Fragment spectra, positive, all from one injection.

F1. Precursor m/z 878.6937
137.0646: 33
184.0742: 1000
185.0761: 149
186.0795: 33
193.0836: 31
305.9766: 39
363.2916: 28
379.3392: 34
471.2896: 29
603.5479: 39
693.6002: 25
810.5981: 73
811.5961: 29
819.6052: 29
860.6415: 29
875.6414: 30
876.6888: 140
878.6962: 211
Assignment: Lipid: PC O-44:5 (C52H96NO7P, [M+H]+). Retention 11.0 min.

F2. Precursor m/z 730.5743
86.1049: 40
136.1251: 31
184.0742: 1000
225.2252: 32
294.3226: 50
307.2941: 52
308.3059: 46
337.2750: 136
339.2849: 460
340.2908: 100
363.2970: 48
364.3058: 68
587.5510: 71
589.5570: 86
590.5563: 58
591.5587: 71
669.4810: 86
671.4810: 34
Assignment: Composition C41H81NO7P+; not identified further. Class: Glycerophospholipids. Confidence 1.00. Retention 12.0 min.

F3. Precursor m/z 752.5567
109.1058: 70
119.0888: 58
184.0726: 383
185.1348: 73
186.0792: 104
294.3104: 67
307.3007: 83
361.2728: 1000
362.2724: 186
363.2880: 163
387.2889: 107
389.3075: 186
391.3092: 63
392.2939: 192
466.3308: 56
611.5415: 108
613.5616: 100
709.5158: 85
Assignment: Composition C43H79NO7P+; not identified further. Class: Glycerophospholipids. Confidence 0.99. Retention 12.5 min.

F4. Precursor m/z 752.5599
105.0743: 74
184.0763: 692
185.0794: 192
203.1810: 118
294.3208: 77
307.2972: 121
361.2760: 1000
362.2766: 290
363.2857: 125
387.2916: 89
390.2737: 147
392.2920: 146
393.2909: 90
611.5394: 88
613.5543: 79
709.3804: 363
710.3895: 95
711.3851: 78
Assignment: Composition C43H79NO7P+; not identified further. Class: Glycerophospholipids. Confidence 0.98. Retention 11.5 min.

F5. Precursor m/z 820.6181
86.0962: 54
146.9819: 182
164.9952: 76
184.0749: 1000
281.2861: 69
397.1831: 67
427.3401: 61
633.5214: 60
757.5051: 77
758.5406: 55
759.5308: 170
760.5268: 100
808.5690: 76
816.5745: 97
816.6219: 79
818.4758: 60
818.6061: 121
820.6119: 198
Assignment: C48H87NO7P+; most likely C48H86NO7P as [M+H]+. No structure assigned. Class: Glycerophospholipids. Confidence 0.93. Retention 11.9 min.

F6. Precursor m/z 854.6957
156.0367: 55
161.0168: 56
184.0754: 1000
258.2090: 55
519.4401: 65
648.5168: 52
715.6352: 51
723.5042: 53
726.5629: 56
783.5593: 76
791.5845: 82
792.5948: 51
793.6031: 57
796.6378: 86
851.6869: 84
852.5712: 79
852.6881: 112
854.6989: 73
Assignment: ether phosphatidylcholine; PC O-42:3; C50H96NO7P; [M+H]+. Retention 12.1 min.

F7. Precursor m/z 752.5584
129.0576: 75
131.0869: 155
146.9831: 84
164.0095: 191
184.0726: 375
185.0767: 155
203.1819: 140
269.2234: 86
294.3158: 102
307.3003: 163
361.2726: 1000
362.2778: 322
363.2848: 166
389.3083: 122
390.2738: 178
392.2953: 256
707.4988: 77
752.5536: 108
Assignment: Composition C43H79NO7P+; not identified further. Class: Glycerophospholipids. Confidence 0.99. Retention 12.0 min.

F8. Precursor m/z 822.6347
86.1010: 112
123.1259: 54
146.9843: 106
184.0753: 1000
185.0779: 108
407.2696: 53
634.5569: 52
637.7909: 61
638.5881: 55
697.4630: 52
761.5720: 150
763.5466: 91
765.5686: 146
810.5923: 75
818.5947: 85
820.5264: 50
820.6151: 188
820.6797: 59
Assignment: Lipid PC O-40:5 (C48H88NO7P, [M+H]+); chains and positions are not fixed. Confidence 0.94. Retention 12.3 min.

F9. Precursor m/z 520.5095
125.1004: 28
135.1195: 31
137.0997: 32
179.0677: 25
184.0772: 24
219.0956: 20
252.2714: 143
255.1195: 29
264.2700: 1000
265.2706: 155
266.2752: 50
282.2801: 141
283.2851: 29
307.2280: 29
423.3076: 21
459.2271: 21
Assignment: Lipid: Cer 18:1;O2/16:0 (C34H67NO3, [M+H-H2O]+). Double-bond positions are not determined. Retention 12.5 min.

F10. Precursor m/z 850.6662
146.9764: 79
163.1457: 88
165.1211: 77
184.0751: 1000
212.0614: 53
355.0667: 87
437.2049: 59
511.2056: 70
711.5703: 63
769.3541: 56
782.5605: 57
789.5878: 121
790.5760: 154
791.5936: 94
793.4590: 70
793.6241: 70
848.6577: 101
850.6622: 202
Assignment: Lipid PC O-42:5 (C50H92NO7P, [M+H]+); chains and positions are not fixed. Confidence 1.00. Retention 12.9 min.

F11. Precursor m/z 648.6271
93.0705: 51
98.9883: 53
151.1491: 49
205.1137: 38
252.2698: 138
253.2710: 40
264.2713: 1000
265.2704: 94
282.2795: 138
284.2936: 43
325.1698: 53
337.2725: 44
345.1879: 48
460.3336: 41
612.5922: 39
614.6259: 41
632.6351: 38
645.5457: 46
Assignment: Head-group and chain ions give ceramide: Cer 18:1;O2/24:1, C42H81NO3, [M+H]+. Retention 12.4 min.

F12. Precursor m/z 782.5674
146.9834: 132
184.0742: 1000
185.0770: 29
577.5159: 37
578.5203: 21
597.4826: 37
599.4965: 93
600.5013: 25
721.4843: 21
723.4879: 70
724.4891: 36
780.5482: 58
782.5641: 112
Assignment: C42H82NO8P, [M+Na]+: PC 34:1 or an isomer (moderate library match). (phosphatidylcholine). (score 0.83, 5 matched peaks). Retention 11.5 min.

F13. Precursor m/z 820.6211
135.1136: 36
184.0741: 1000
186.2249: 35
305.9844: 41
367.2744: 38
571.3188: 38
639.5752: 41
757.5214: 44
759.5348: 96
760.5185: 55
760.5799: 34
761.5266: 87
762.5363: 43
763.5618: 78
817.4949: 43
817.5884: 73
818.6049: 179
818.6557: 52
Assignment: [M+H]+ of PC O-40:6, C48H86NO7P (rule-based lipid annotation). Sum composition; the individual chains are not resolved. Retention 12.0 min.

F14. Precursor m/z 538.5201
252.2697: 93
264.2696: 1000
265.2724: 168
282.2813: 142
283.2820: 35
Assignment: Level 3: Cer 18:1;O2/16:0 | C34H67NO3 | [M+H]+. Retention 12.5 min.

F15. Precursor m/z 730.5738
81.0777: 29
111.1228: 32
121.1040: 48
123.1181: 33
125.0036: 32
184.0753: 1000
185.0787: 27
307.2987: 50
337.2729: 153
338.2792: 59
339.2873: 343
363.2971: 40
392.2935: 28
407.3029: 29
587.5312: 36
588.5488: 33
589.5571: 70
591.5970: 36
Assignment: Composition C41H81NO7P+; not identified further. Class: Glycerophospholipids. Confidence 1.00. Retention 12.0 min.

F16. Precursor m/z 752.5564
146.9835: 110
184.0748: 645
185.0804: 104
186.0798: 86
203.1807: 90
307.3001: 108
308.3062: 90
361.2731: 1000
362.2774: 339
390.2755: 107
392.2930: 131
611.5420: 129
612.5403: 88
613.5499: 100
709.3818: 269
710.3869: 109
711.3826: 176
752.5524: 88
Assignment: Composition C43H79NO7P+; not identified further. Class: Glycerophospholipids. Confidence 0.98. Retention 11.5 min.

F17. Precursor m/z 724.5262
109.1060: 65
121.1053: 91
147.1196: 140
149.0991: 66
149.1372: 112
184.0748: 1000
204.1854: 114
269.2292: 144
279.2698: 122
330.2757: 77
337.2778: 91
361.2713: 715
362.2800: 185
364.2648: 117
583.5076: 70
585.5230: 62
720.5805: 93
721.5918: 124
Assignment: Composition C41H75NO7P+; not identified further. Class: Glycerophospholipids. Confidence 0.98. Retention 11.8 min.

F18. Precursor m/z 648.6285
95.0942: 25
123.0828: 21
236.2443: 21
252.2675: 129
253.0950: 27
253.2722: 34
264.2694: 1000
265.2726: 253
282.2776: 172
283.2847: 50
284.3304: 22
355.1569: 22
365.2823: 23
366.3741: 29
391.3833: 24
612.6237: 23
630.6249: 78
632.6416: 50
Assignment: Lipid: Cer 18:1;O2/24:1 (C42H81NO3, [M+H]+). Retention 12.5 min.

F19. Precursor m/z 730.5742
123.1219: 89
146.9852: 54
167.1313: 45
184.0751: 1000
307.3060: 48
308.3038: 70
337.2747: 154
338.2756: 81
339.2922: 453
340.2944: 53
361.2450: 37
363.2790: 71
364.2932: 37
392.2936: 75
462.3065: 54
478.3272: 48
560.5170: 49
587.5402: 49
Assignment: Composition C41H81NO7P+; not identified further. Class: Glycerophospholipids. Confidence 1.00. Retention 12.5 min.

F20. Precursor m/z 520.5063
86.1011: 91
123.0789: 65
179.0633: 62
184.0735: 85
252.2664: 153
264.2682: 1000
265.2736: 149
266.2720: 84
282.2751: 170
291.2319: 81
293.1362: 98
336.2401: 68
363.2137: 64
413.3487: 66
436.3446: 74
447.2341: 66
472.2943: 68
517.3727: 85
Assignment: Head-group and chain ions give ceramide: Cer 18:1;O2/16:0, C34H67NO3, [M+H-H2O]+. Retention 12.5 min.

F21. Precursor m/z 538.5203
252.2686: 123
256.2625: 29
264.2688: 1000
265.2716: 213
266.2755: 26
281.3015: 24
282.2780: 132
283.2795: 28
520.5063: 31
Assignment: [M+H]+ of Cer 18:1;O2/16:0, C34H67NO3 (rule-based lipid annotation). Retention 12.5 min.

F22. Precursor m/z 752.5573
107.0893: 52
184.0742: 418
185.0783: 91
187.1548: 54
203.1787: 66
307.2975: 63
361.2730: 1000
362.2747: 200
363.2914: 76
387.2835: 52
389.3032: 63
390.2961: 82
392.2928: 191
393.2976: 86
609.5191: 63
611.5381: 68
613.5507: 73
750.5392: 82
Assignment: Composition C43H79NO7P+; not identified further. Class: Glycerophospholipids. Confidence 0.99. Retention 12.0 min.

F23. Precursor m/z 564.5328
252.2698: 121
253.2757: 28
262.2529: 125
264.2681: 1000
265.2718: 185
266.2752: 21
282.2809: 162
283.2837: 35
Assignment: Cer 18:1;O2/18:1, C36H69NO3, [M+H]+; ceramide by its class-specific fragments. Retention 12.6 min.

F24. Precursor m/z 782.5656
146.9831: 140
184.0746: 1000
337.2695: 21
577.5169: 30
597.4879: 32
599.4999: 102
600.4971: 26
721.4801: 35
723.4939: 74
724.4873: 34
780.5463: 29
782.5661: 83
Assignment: Composition C42H82NNaO8P+; not identified further. Class: Glycerophospholipids. Confidence 0.97. Retention 12.0 min.

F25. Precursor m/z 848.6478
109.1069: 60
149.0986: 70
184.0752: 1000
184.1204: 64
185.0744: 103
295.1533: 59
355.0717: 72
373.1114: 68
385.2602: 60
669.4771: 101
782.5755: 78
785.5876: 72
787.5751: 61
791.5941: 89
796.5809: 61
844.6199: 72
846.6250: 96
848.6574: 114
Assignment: [M+H]+ of PC O-42:6, C50H90NO7P (rule-based lipid annotation). Only the total of carbons and double bonds is known. Retention 11.2 min.

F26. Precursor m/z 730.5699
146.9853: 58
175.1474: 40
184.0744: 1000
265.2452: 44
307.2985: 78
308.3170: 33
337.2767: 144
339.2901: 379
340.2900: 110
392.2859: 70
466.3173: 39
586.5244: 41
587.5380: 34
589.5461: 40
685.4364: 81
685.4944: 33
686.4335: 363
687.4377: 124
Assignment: Composition C41H81NO7P+; not identified further. Class: Glycerophospholipids. Confidence 1.00. Retention 13.1 min.

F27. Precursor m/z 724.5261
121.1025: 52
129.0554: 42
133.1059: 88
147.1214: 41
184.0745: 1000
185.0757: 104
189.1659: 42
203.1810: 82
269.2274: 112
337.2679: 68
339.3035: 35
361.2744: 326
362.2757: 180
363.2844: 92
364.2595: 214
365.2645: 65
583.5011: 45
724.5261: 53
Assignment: Composition C41H75NO7P+; not identified further. Class: Glycerophospholipids. Confidence 1.00. Retention 11.8 min.

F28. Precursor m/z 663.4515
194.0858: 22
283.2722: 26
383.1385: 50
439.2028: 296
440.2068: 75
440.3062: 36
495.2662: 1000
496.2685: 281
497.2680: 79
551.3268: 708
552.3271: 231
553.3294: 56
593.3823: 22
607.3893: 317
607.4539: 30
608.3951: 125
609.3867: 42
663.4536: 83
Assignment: [M+H]+ of Tris(2,4-di-tert-butylphenyl)phosphate (C42H63O4P); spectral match. CC(C)(C)c1ccc(OP(=O)(Oc2ccc(C(C)(C)C)cc2C(C)(C)C)Oc2ccc(C(C)(C)C)cc2C(C)(C)C)c(C(C)(C)C)c1. Belongs to Organic acids and derivatives / Organic phosphoric acids and derivatives. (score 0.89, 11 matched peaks). Retention 13.1 min.

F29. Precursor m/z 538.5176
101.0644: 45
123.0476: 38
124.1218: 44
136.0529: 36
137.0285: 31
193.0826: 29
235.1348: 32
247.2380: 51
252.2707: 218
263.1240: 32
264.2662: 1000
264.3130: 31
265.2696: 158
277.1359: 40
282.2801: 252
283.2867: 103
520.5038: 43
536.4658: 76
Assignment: Cer 18:1;O2/16:0, C34H67NO3, [M+H]+; ceramide by its class-specific fragments. Retention 12.5 min.

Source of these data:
Species: Homo sapiens
Acquired on: maXis
Run details: extract: ethyl acetate and methanol; material: sputum; clinical group: cystic fibrosis; method: Bruker maXis Impact II, C18 reversed-phase LC-MS/MS
Data set: Longitudinal CF Sputum Samples
Keywords: Cystic Fibrosis
Repository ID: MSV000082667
